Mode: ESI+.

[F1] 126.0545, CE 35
- >50%: 126.0545 [C6H8NO2+ (precursor)]
- 4-15%: 81.0331 [C5H5O+ (CH3NO lost)], 80.0491 [C5H6N+ (CH2O2 lost)], 71.0124 [C3H3O2+ (C3H5N lost)], 56.0492 [C3H6N+ (C3H2O2 lost)], 53.0383 [C4H5+ (C2H3NO2 lost)]
- <4%: 109.0282 [C6H5O2+ (NH3 lost)], 108.0440 [C6H6NO+ (H2O lost)], 98.0596 [C5H8NO+ (CO lost)], 70.0648 [C4H8N+ (C2O2 lost)], 68.9968 [C3HO2+ (C3H7N lost)], 66.0751, 58.0650, 57.0332 [C3H5O+ (C3H3NO lost)], 55.0539 [C4H7+ (C2HNO2 lost)], 55.0176 [C3H3O+ (C3H5NO lost)], 54.0336 [C3H4N+ (C3H4O2 lost)], 53.9530
Call: Composition C6H8NO2+; not identified further. Confidence 1.00. RT = 3.7 min

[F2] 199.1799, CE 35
- >50%: 183.1478 [C10H19N2O+ (CH4 lost)], 124.1116 [C8H14N+ (C3H9NO lost)], 95.0853 [C7H11+], 55.0539 [C4H7+]
Call: Composition C11H23N2O+; not identified further. Confidence 0.92. RT = 3.7 min.
Ranked candidates for C11H22N2O [M+H]+: (3-methyl-3,9-diazaspiro[5.5]undecan-11-yl)methanol, CN1CCC2(CCNCC2CO)CC1: 0.08; CC(C)CC1CCC(=NCCO)N1C: 0.04; not listed: 0.88

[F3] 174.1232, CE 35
- >50%: 174.1231 [C7H16N3O2+ (precursor)], 115.0748 [C6H11O2+ (CH5N3 lost)], 55.0539 [C4H7+]
- 15-50%: 115.0861 [C5H11N2O+ (C2H5NO lost)], 100.0752 [C5H10NO+ (C2H6N2O lost)], 98.0596 [C5H8NO+ (C2H8N2O lost)], 73.0644 [C4H9O+]
- 4-15%: 157.0967 [C7H13N2O2+ (NH3 lost)], 152.9908, 132.1012 [C6H14NO2+ (CH2N2 lost)], 72.0805 [C4H10N+]
- <4%: 114.0903
Call: C7H16N3O2+; most likely C7H15N3O2 as [M+H]+. No structure assigned. Confidence 0.97. RT = 3.7 min

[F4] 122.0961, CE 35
- >50%: 105.0694 [C8H9+ (NH3 lost)]
- 15-50%: 95.0487
- 4-15%: 103.0538, 79.0539 [C6H7+ (C2H5N lost)]
- <4%: 122.0960 [C8H12N+ (precursor)], 105.0443, 77.0382 [C6H5+ phenyl]
Call: Putatively Phenethylamine (C8H11N, [M+H]+): NCCc1ccccc1. (Benzenoids / Benzene and substituted derivatives). RT = 3.7 min

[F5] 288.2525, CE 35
- >50%: 242.2106 [C14H28NO2+ (C2H6O lost)]
- 15-50%: 288.2529 [C16H34NO3+ (precursor)], 228.1951 [C13H26NO2+ (C3H8O lost)], 147.1170 [C11H15+], 144.0690, 109.1004 [C8H13+], 95.0851 [C7H11+], 83.0853 [C6H11+], 72.0805 [C4H10N+], 69.0696 [C5H9+], 64.9893
Call: C16H34NO3+; most likely C16H33NO3 as [M+H]+. No structure assigned. Confidence 0.83. RT = 3.8 min

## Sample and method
Organism or sample type: Homo sapiens
Instrument: Obitrap ID-X Tribrid
Study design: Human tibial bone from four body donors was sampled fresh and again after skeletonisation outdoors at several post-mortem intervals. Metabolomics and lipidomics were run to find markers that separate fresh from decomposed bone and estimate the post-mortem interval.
Material: tibial bone
Decomposition stage: Skeletonised
Time: 872 days post-mortem
Clinical group: deceased body donor
Method: HILIC, positive ESI, metabolomics
Study: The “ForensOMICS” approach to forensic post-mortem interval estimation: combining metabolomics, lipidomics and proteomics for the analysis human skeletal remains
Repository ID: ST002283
